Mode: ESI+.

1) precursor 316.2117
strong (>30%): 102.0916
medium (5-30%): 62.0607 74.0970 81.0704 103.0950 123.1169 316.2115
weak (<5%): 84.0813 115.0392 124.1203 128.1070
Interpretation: Likely formula C16H29NO5 ([M+H]+, ion C16H30NO5+). (p = 0.91). tR 1.6 min.
Chance of each structure for C16H29NO5 [M+H]+: COC(=O)CCC(=O)OCCN1C(C)(C)CC(O)CC1(C)C (0.11) | CC1(C)CC(OC(=O)CCCC(=O)O)CC(C)(C)N1CCO (in silico) (0.03) | COC(=O)CCC(=O)OC1CC(C)(C)N(CCO)C(C)(C)C1 (in silico) (0.03) | other (0.83)
Peaks: m/z 316.2115 C16H30NO5+ (precursor) | m/z 128.1070 C7H14NO+ (loss of C9H16O4) | m/z 123.1169 C9H15+ (loss of C7H15NO5) | m/z 115.0392 C5H7O3+ | m/z 102.0916 C5H12NO+ | m/z 84.0813 C5H10N+ | m/z 81.0704 C6H9+ | m/z 74.0970 C4H12N+ | m/z 62.0607 C2H8NO+

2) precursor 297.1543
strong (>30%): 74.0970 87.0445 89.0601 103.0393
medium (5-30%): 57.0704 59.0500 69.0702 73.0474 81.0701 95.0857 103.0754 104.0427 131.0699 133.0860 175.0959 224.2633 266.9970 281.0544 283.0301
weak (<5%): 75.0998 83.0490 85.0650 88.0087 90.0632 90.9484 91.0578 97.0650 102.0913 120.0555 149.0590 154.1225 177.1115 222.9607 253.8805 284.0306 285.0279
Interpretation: Likely formula C12H24O8 ([M+H]+, ion C12H25O8+). (p = 0.93). tR 1.4 min.
Peaks: m/z 133.0860 C6H13O3+ (loss of C6H12O5) | m/z 131.0699 C6H11O3+ (loss of C6H14O5) | m/z 103.0754 C5H11O2+ (loss of C7H14O6) | m/z 103.0393 C4H7O3+ (loss of C8H18O5) | m/z 95.0857 C7H11+ | m/z 89.0601 C4H9O2+ | m/z 87.0445 C4H7O2+ | m/z 81.0701 C6H9+ | m/z 69.0702 C5H9+ | m/z 59.0500 C3H7O+ | m/z 57.0704 C4H9+

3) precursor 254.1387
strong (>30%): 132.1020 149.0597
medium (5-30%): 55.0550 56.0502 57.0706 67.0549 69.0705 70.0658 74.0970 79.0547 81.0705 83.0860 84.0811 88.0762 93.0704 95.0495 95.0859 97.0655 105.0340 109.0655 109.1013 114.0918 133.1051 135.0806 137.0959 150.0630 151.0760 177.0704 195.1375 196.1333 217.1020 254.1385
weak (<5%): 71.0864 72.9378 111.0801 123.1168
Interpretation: Likely formula C13H19NO4 ([M+H]+, ion C13H20NO4+). (p = 0.95). tR 1.4 min.
Chance of each structure for C13H19NO4 [M+H]+: 2-[bis(2-hydroxyethyl)amino]ethyl benzoate, O=C(OCCN(CCO)CCO)c1ccccc1 (in silico) (0.10) | other (0.90)
Peaks: m/z 254.1385 C13H20NO4+ (precursor) | m/z 196.1333 C11H18NO2+ (loss of C2H2O2) | m/z 151.0760 C9H11O2+ (loss of C4H9NO2) | m/z 149.0597 C9H9O2+ (loss of C4H11NO2) | m/z 137.0959 C9H13O+ (loss of C4H7NO3) | m/z 135.0806 C9H11O+ (loss of C4H9NO3) | m/z 132.1020 C6H14NO2+ (loss of C7H6O2) | m/z 123.1168 C9H15+ (loss of C4H5NO4) | m/z 114.0918 C6H12NO+ (loss of C7H8O3) | m/z 111.0801 C7H11O+ (loss of C6H9NO3) | m/z 109.1013 C8H13+ (loss of C5H7NO4) | m/z 109.0655 C7H9O+ (loss of C6H11NO3) | m/z 105.0340 C7H5O+ (loss of C6H15NO3) | m/z 97.0655 C6H9O+ (loss of C7H11NO3) | m/z 95.0859 C7H11+ (loss of C6H9NO4) | m/z 95.0495 C6H7O+ (loss of C7H13NO3) | m/z 93.0704 C7H9+ (loss of C6H11NO4) | m/z 88.0762 C4H10NO+ (loss of C9H10O3) | m/z 84.0811 C5H10N+ (loss of C8H10O4) | m/z 83.0860 C6H11+ (loss of C7H9NO4) | m/z 81.0705 C6H9+ (loss of C7H11NO4) | m/z 79.0547 C6H7+ (loss of C7H13NO4) | m/z 74.0970 C4H12N+ (loss of C9H8O4) | m/z 71.0864 C5H11+ (loss of C8H9NO4) | m/z 70.0658 C4H8N+ (loss of C9H12O4) | m/z 69.0705 C5H9+ (loss of C8H11NO4) | m/z 67.0549 C5H7+ (loss of C8H13NO4) | m/z 57.0706 C4H9+ (loss of C9H11NO4) | m/z 56.0502 C3H6N+ (loss of C10H14O4) | m/z 55.0550 C4H7+ (loss of C9H13NO4)

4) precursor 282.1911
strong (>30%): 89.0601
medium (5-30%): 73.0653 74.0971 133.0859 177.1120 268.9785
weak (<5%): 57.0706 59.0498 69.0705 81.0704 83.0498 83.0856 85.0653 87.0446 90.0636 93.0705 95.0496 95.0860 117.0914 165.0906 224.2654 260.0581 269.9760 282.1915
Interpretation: Ion formula C12H28NO6+; adduct and structure open. Class: Organooxygen compounds. (p = 1.00). tR 1.7 min.
Peaks: m/z 282.1915 C12H28NO6+ (precursor) | m/z 177.1120 C8H17O4+ (loss of C4H11NO2) | m/z 133.0859 C6H13O3+ (loss of C6H15NO3) | m/z 89.0601 C4H9O2+ (loss of C8H19NO4) | m/z 73.0653 C4H9O+ | m/z 59.0498 C3H7O+

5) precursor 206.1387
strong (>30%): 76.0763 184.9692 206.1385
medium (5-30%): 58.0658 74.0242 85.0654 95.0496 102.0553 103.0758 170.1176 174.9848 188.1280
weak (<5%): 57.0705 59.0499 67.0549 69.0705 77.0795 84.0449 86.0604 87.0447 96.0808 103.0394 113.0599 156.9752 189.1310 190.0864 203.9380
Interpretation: Likely formula C9H19NO4 ([M+H]+, ion C9H20NO4+). (p = 0.99). tR 0.6 min.
Chance of each structure for C9H19NO4 [M+H]+: Dexpanthenol, CC(C)(CO)C(O)C(=O)NCCCO (0.49) | CC(O)CNC(=O)C(O)C(C)(C)CO (in silico) (0.04) | 4,4-dihydroxy-N-(3-hydroxypropyl)-3,3-dimethylbutanamide, CC(C)(CC(=O)NCCCO)C(O)O (0.03) | other (0.44)
Peaks: m/z 206.1385 C9H20NO4+ (precursor) | m/z 188.1280 C9H18NO3+ (loss of H2O) | m/z 170.1176 C9H16NO2+ (loss of 2 H2O) | m/z 103.0758 C5H11O2+ (loss of C4H9NO2) | m/z 102.0553 C4H8NO2+ (loss of C5H12O2) | m/z 95.0496 C6H7O+ (loss of C3H13NO3) | m/z 85.0654 C5H9O+ (loss of C4H11NO3) | m/z 76.0763 C3H10NO+ (loss of C6H10O3) | m/z 74.0242 C2H4NO2+ (loss of C7H16O2) | m/z 69.0705 C5H9+ (loss of C4H11NO4) | m/z 59.0499 C3H7O+ (loss of C6H13NO3) | m/z 58.0658 C3H8N+ (loss of C6H12O4)

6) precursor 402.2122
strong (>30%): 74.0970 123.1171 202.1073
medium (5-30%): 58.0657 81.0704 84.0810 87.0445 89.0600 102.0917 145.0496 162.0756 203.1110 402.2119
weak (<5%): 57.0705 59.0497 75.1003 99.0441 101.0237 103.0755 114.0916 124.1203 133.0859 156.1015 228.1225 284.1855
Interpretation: Likely formula C19H31NO8 ([M+H]+, ion C19H32NO8+). Class: Carboxylic acids and derivatives. (p = 0.95). tR 1.7 min.
Chance of each structure for C19H31NO8 [M+H]+: CC1(C)CC(OC(=O)CCC(=O)O)CC(C)(C)N1CCOC(=O)CCC(=O)O (in silico) (0.22) | other (0.78)
Peaks: m/z 402.2119 C19H32NO8+ (precursor) | m/z 202.1073 C9H16NO4+ | m/z 145.0496 C6H9O4+ | m/z 123.1171 C9H15+ | m/z 103.0755 C5H11O2+ | m/z 102.0917 C5H12NO+ | m/z 89.0600 C4H9O2+ | m/z 87.0445 C4H7O2+ | m/z 84.0810 C5H10N+ | m/z 81.0704 C6H9+ | m/z 74.0970 C4H12N+ | m/z 59.0497 C3H7O+ | m/z 58.0657 C3H8N+

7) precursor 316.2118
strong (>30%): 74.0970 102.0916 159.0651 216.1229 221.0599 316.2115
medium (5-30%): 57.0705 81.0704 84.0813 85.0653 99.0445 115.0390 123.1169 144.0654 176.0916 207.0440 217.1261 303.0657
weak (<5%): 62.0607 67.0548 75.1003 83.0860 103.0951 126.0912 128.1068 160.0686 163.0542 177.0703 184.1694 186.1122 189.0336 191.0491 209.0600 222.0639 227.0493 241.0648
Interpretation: Likely formula C16H29NO5 ([M+H]+, ion C16H30NO5+). (p = 0.93). tR 1.3 min.
Chance of each structure for C16H29NO5 [M+H]+: COC(=O)CCC(=O)OCCN1C(C)(C)CC(O)CC1(C)C (0.34) | C=C(CC(=O)OC)OOCCN1C(C)(C)CC(O)CC1(C)C (0.17) | COC(=O)CCC(=O)OCCN1C(C)(C)CCC(O)C1(C)C (0.03) | other (0.46)
Peaks: m/z 316.2115 C16H30NO5+ (precursor) | m/z 216.1229 C10H18NO4+ (loss of C6H12O) | m/z 176.0916 C7H14NO4+ (loss of C9H16O) | m/z 159.0651 C7H11O4+ (loss of C9H19NO) | m/z 144.0654 C6H10NO3+ (loss of C10H20O2) | m/z 123.1169 C9H15+ (loss of C7H15NO5) | m/z 115.0390 C5H7O3+ | m/z 102.0916 C5H12NO+ | m/z 99.0445 C5H7O2+ | m/z 85.0653 C5H9O+ | m/z 84.0813 C5H10N+ | m/z 81.0704 C6H9+ | m/z 74.0970 C4H12N+ | m/z 62.0607 C2H8NO+ | m/z 57.0705 C4H9+

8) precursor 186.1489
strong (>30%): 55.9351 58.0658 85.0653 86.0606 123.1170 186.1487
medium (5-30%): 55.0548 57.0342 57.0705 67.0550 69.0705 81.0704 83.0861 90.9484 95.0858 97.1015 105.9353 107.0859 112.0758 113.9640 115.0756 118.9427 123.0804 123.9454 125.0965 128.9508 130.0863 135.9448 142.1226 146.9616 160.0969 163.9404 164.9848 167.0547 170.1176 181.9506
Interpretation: Ion formula C10H20NO2+; adduct and structure open. (p = 1.00). tR 1.7 min.
Peaks: m/z 186.1487 C10H20NO2+ (precursor) | m/z 170.1176 C9H16NO2+ (loss of CH4) | m/z 142.1226 C8H16NO+ (loss of C2H4O) | m/z 130.0863 C6H12NO2+ (loss of C4H8) | m/z 125.0965 C8H13O+ (loss of C2H7NO) | m/z 123.1170 C9H15+ (loss of CH5NO2) | m/z 123.0804 C8H11O+ (loss of C2H9NO) | m/z 115.0756 C6H11O2+ (loss of C4H9N) | m/z 112.0758 C6H10NO+ (loss of C4H10O) | m/z 107.0859 C8H11+ (loss of C2H9NO2) | m/z 97.1015 C7H13+ (loss of C3H7NO2) | m/z 95.0858 C7H11+ (loss of C3H9NO2) | m/z 86.0606 C4H8NO+ (loss of C6H12O) | m/z 85.0653 C5H9O+ (loss of C5H11NO) | m/z 83.0861 C6H11+ (loss of C4H9NO2) | m/z 81.0704 C6H9+ (loss of C4H11NO2) | m/z 69.0705 C5H9+ (loss of C5H11NO2) | m/z 67.0550 C5H7+ (loss of C5H13NO2) | m/z 58.0658 C3H8N+ (loss of C7H12O2) | m/z 57.0705 C4H9+ (loss of C6H11NO2) | m/z 57.0342 C3H5O+ (loss of C7H15NO) | m/z 55.0548 C4H7+ (loss of C6H13NO2)

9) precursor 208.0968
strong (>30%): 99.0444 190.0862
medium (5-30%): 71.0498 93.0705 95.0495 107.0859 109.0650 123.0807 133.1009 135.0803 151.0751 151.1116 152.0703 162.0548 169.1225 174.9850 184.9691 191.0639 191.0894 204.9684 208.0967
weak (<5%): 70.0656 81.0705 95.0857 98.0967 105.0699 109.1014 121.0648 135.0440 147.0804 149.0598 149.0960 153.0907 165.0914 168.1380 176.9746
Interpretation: Ion formula C11H14NO3+; adduct and structure open. (p = 0.99). tR 1.7 min.
Peaks: m/z 208.0967 C11H14NO3+ (precursor) | m/z 190.0862 C11H12NO2+ (loss of H2O) | m/z 162.0548 C9H8NO2+ (loss of C2H6O) | m/z 152.0703 C8H10NO2+ (loss of C3H4O) | m/z 151.0751 C9H11O2+ (loss of C2H3NO) | m/z 149.0960 C10H13O+ (loss of CHNO2) | m/z 135.0803 C9H11O+ (loss of C2H3NO2) | m/z 133.1009 C10H13+ (loss of CHNO3) | m/z 123.0807 C8H11O+ (loss of C3H3NO2) | m/z 109.0650 C7H9O+ (loss of C4H5NO2) | m/z 107.0859 C8H11+ (loss of C3H3NO3) | m/z 99.0444 C5H7O2+ (loss of C6H7NO) | m/z 95.0495 C6H7O+ (loss of C5H7NO2) | m/z 93.0705 C7H9+ (loss of C4H5NO3) | m/z 81.0705 C6H9+ (loss of C5H5NO3) | m/z 71.0498 C4H7O+ (loss of C7H7NO2)

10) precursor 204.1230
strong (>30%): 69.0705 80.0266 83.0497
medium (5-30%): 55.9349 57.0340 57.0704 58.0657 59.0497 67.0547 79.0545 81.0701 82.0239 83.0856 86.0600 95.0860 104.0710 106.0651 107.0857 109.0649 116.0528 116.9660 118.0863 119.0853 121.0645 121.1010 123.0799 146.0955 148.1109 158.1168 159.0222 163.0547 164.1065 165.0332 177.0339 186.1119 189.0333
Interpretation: Ion formula C9H18NO4+; adduct and structure open. (p = 0.96). tR 1.3 min.
Peaks: m/z 123.0799 C8H11O+ (loss of CH7NO3) | m/z 121.0645 C8H9O+ (loss of CH9NO3) | m/z 118.0863 C5H12NO2+ (loss of C4H6O2) | m/z 109.0649 C7H9O+ (loss of C2H9NO3) | m/z 107.0857 C8H11+ (loss of CH7NO4) | m/z 106.0651 C7H8N+ (loss of C2H10O4) | m/z 104.0710 C4H10NO2+ (loss of C5H8O2) | m/z 95.0860 C7H11+ (loss of C2H7NO4) | m/z 86.0600 C4H8NO+ (loss of C5H10O3) | m/z 83.0856 C6H11+ (loss of C3H7NO4) | m/z 83.0497 C5H7O+ (loss of C4H11NO3) | m/z 81.0701 C6H9+ (loss of C3H9NO4) | m/z 80.0266 C5H4O+• | m/z 79.0545 C6H7+ (loss of C3H11NO4) | m/z 69.0705 C5H9+ (loss of C4H9NO4) | m/z 67.0547 C5H7+ (loss of C4H11NO4) | m/z 59.0497 C3H7O+ (loss of C6H11NO3) | m/z 58.0657 C3H8N+ (loss of C6H10O4) | m/z 57.0704 C4H9+ (loss of C5H9NO4) | m/z 57.0340 C3H5O+ (loss of C6H13NO3)

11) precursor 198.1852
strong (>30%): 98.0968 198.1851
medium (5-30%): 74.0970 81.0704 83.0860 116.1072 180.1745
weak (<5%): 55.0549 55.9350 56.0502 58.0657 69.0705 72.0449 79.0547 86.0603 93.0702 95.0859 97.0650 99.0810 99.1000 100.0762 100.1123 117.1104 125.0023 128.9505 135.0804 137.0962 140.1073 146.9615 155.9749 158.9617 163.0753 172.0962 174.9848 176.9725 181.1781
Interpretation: Likely formula C12H23NO ([M+H]+, ion C12H24NO+). (p = 0.98). tR 1.6 min.
Chance of each structure for C12H23NO [M+H]+: 2-(cyclohexylamino)cyclohexan-1-ol, OC1CCCCC1NC1CCCCC1 (0.10) | other (0.90)
Peaks: m/z 198.1851 C12H24NO+ (precursor) | m/z 180.1745 C12H22N+ (loss of H2O) | m/z 140.1073 C8H14NO+ (loss of C4H10) | m/z 116.1072 C6H14NO+ (loss of C6H10) | m/z 100.1123 C6H14N+ (loss of C6H10O) | m/z 100.0762 C5H10NO+ (loss of C7H14) | m/z 99.0810 C6H11O+ (loss of C6H13N) | m/z 98.0968 C6H12N+ (loss of C6H12O) | m/z 95.0859 C7H11+ (loss of C5H13NO) | m/z 93.0702 C7H9+ (loss of C5H15NO) | m/z 83.0860 C6H11+ (loss of C6H13NO) | m/z 81.0704 C6H9+ (loss of C6H15NO) | m/z 74.0970 C4H12N+ (loss of C8H12O) | m/z 55.0549 C4H7+ (loss of C8H17NO)

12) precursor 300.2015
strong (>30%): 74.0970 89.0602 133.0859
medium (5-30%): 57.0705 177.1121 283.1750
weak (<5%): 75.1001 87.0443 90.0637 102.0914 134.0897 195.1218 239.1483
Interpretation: Ion formula C12H30NO7+; adduct and structure open. (p = 0.99). tR 1.3 min.
Peaks: m/z 133.0859 C6H13O3+ (loss of C6H17NO4) | m/z 89.0602 C4H9O2+ | m/z 57.0705 C4H9+

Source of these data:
Source given for the study: environmental samples
Mass spectrometer: Q Exactive HF
Study design: Non-targeted LC-MS/MS profiling of the soil metabolome from a forest, sampled. The runs are soil samples with blanks and pooled QC; no treatment groups are defined.
Preparation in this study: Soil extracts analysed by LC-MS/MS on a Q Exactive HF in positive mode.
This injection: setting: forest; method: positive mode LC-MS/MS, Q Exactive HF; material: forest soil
Project: Tuebingen Forest Soil Meta-Metabolome
Tags: Soil, Meta-Metabolome
